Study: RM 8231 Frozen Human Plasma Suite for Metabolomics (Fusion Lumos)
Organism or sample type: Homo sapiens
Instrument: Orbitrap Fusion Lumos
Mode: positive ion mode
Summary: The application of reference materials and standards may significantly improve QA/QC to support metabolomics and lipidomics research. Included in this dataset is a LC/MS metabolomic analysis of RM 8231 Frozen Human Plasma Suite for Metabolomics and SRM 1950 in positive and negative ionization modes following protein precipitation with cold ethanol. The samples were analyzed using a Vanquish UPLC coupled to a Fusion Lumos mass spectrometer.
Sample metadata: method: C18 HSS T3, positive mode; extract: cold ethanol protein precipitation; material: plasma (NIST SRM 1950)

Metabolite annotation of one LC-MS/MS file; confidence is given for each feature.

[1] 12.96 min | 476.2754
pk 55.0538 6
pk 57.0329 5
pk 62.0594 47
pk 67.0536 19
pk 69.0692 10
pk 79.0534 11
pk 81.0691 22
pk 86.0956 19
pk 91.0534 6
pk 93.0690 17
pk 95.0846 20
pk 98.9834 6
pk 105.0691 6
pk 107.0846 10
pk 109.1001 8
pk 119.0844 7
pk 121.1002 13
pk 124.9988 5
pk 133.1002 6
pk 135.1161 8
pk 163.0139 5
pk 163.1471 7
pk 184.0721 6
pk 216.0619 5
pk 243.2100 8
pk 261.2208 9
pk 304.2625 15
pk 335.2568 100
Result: The ion is C23H43NO7P+. Confidence 1.00.
Peak formulas, by exact mass: m/z 55.0538 C4H7+ | m/z 57.0329 C3H5O+ | m/z 62.0594 C2H8NO+ | m/z 67.0536 C5H7+ | m/z 69.0692 C5H9+ | m/z 79.0534 C6H7+ | m/z 81.0691 C6H9+ | m/z 86.0956 C5H12N+ | m/z 91.0534 C7H7+ | m/z 93.0690 C7H9+ | m/z 95.0846 C7H11+ | m/z 98.9834 H4O4P+ | m/z 105.0691 C8H9+ | m/z 107.0846 C8H11+ | m/z 109.1001 C8H13+ | m/z 119.0844 C9H11+ | m/z 121.1002 C9H13+ | m/z 124.9988 C2H6O4P+ | m/z 133.1002 C10H13+ | m/z 135.1161 C10H15+ | m/z 163.0139 C5H8O4P+ | m/z 163.1471 C12H19+ | m/z 184.0721 C5H15NO4P+ | m/z 216.0619 C5H15NO6P+ | m/z 243.2100 C18H27+ | m/z 335.2568 C21H35O3+

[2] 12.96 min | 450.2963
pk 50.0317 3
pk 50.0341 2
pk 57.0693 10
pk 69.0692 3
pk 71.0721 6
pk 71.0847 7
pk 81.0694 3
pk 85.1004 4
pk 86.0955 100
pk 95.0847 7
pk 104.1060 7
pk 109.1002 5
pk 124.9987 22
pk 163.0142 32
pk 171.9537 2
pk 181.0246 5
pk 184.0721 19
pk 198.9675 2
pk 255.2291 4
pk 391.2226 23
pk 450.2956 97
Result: The ion is C22H45NO6P+. Likely class: Glycerophospholipids. Confidence 0.98.
Peak formulas, by exact mass: m/z 57.0693 C4H9+ | m/z 71.0847 C5H11+ | m/z 86.0955 C5H12N+ | m/z 95.0847 C7H11+ | m/z 104.1060 C5H14NO+ | m/z 109.1002 C8H13+ | m/z 124.9987 C2H6O4P+ | m/z 163.0142 C5H8O4P+ | m/z 181.0246 C5H10O5P+ | m/z 184.0721 C5H15NO4P+ | m/z 391.2226 C19H36O6P+ (C3H9N lost) | m/z 450.2956 precursor

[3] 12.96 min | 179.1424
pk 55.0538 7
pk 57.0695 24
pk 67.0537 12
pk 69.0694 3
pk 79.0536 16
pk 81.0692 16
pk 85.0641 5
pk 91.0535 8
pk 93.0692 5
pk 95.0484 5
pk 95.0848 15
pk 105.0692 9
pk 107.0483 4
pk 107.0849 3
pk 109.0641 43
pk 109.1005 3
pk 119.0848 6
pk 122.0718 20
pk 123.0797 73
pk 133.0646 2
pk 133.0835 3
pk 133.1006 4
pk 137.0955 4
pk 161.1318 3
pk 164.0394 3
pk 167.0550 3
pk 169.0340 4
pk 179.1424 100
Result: The ion is C12H19O+. Confidence 1.00.
Peak formulas, by exact mass: m/z 55.0538 C4H7+ | m/z 57.0695 C4H9+ | m/z 67.0537 C5H7+ | m/z 79.0536 C6H7+ | m/z 81.0692 C6H9+ (C6H10O lost) | m/z 85.0641 C5H9O+ (C7H10 lost) | m/z 91.0535 C7H7+ (C5H12O lost) | m/z 93.0692 C7H9+ (C5H10O lost) | m/z 95.0484 C6H7O+ (C6H12 lost) | m/z 95.0848 C7H11+ (C5H8O lost) | m/z 105.0692 C8H9+ (C4H10O lost) | m/z 107.0483 C7H7O+ (C5H12 lost) | m/z 107.0849 C8H11+ (C4H8O lost) | m/z 109.0641 C7H9O+ (C5H10 lost) | m/z 109.1005 C8H13+ (C4H6O lost) | m/z 119.0848 C9H11+ (C3H8O lost) | m/z 122.0718 C8H10O+• | m/z 123.0797 C8H11O+ (C4H8 lost) | m/z 133.1006 C10H13+ (C2H6O lost) | m/z 137.0955 C9H13O+ (C3H6 lost) | m/z 179.1424 precursor

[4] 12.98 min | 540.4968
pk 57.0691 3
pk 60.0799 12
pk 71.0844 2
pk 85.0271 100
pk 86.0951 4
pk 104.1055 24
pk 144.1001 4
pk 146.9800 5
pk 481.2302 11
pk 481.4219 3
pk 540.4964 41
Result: Fragments are those of a acylcarnitine. Mass fits CAR 26:0, C33H65NO4, as [M+H]+.
Peak formulas, by exact mass: m/z 60.0799 C3H10N+ | m/z 85.0271 C4H5O2+ | m/z 86.0951 C5H12N+ | m/z 104.1055 C5H14NO+ | m/z 540.4964 precursor

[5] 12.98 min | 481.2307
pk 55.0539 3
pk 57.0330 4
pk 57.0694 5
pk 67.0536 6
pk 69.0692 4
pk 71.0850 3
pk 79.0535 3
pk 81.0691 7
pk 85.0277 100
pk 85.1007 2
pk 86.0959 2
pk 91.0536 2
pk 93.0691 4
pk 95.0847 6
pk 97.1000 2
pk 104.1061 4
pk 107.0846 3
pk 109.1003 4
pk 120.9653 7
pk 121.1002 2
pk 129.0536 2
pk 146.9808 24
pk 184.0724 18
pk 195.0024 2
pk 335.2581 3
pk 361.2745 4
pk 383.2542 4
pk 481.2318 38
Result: The ion is C23H39NaO7P+. Another ion of the same compound would help confirm this. Confidence 0.98.
Peak formulas, by exact mass: m/z 57.0694 C4H9+ | m/z 67.0536 C5H7+ | m/z 69.0692 C5H9+ | m/z 81.0691 C6H9+ | m/z 85.0277 C4H5O2+ | m/z 93.0691 C7H9+ | m/z 95.0847 C7H11+ | m/z 146.9808 C2H5NaO4P+ | m/z 184.0724 C9H12O4+• | m/z 481.2318 precursor

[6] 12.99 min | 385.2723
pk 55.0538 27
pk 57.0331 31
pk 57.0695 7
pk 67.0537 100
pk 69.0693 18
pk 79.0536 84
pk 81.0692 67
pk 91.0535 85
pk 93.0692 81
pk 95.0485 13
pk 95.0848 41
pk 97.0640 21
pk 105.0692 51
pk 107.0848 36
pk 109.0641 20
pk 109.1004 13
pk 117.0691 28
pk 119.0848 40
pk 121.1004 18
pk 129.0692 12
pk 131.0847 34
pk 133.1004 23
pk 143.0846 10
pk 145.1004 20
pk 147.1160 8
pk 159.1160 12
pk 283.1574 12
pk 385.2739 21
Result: The ion is C25H37O3+. Confidence 0.99.
Peak formulas, by exact mass: m/z 55.0538 C4H7+ | m/z 57.0331 C3H5O+ | m/z 57.0695 C4H9+ | m/z 67.0537 C5H7+ | m/z 69.0693 C5H9+ | m/z 79.0536 C6H7+ | m/z 81.0692 C6H9+ | m/z 91.0535 C7H7+ | m/z 93.0692 C7H9+ | m/z 95.0485 C6H7O+ | m/z 95.0848 C7H11+ | m/z 97.0640 C6H9O+ | m/z 105.0692 C8H9+ | m/z 107.0848 C8H11+ | m/z 109.0641 C7H9O+ | m/z 109.1004 C8H13+ | m/z 117.0691 C9H9+ | m/z 119.0848 C9H11+ | m/z 121.1004 C9H13+ | m/z 129.0692 C10H9+ | m/z 131.0847 C10H11+ | m/z 133.1004 C10H13+ | m/z 143.0846 C11H11+ | m/z 145.1004 C11H13+ | m/z 147.1160 C11H15+ | m/z 159.1160 C12H15+ | m/z 385.2739 precursor

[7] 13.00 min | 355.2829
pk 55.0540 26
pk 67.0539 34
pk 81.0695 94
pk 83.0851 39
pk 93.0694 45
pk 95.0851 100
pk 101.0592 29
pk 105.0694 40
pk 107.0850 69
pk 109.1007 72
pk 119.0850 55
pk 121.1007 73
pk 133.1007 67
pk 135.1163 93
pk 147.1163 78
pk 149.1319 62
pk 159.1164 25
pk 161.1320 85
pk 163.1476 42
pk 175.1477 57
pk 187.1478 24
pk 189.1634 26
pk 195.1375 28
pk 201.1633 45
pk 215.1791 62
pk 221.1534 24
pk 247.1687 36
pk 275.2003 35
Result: C21H39O4+; most likely C21H38O4 as [M+H]+. No structure assigned. Confidence 0.73.
Peak formulas, by exact mass: m/z 55.0540 C4H7+ | m/z 67.0539 C5H7+ | m/z 81.0695 C6H9+ | m/z 83.0851 C6H11+ | m/z 93.0694 C7H9+ | m/z 95.0851 C7H11+ | m/z 101.0592 C5H9O2+ | m/z 105.0694 C8H9+ | m/z 107.0850 C8H11+ | m/z 109.1007 C8H13+ | m/z 119.0850 C9H11+ | m/z 121.1007 C9H13+ | m/z 133.1007 C10H13+ | m/z 135.1163 C10H15+ | m/z 147.1163 C11H15+ | m/z 149.1319 C11H17+ | m/z 159.1164 C12H15+ | m/z 161.1320 C12H17+ | m/z 163.1476 C12H19+ | m/z 175.1477 C13H19+ | m/z 187.1478 C14H19+ | m/z 189.1634 C14H21+ | m/z 195.1375 C12H19O2+

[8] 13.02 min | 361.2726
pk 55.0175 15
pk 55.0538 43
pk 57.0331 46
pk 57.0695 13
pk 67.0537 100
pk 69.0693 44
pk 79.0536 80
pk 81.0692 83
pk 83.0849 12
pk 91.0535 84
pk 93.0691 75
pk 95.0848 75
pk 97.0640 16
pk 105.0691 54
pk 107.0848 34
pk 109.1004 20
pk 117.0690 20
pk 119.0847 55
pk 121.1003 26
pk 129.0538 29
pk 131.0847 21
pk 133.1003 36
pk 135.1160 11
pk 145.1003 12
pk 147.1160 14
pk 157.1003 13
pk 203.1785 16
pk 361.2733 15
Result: The ion is C23H37O3+. Confidence 1.00.
Peak formulas, by exact mass: m/z 55.0175 C3H3O+ | m/z 55.0538 C4H7+ | m/z 57.0331 C3H5O+ | m/z 57.0695 C4H9+ | m/z 67.0537 C5H7+ | m/z 69.0693 C5H9+ | m/z 79.0536 C6H7+ | m/z 81.0692 C6H9+ | m/z 83.0849 C6H11+ | m/z 91.0535 C7H7+ | m/z 93.0691 C7H9+ | m/z 95.0848 C7H11+ | m/z 97.0640 C6H9O+ | m/z 105.0691 C8H9+ | m/z 107.0848 C8H11+ | m/z 109.1004 C8H13+ | m/z 117.0690 C9H9+ | m/z 119.0847 C9H11+ | m/z 121.1003 C9H13+ | m/z 129.0538 C6H9O3+ | m/z 131.0847 C10H11+ | m/z 133.1003 C10H13+ | m/z 135.1160 C10H15+ | m/z 145.1003 C11H13+ | m/z 147.1160 C11H15+ | m/z 157.1003 C12H13+ | m/z 203.1785 C15H23+ | m/z 361.2733 precursor
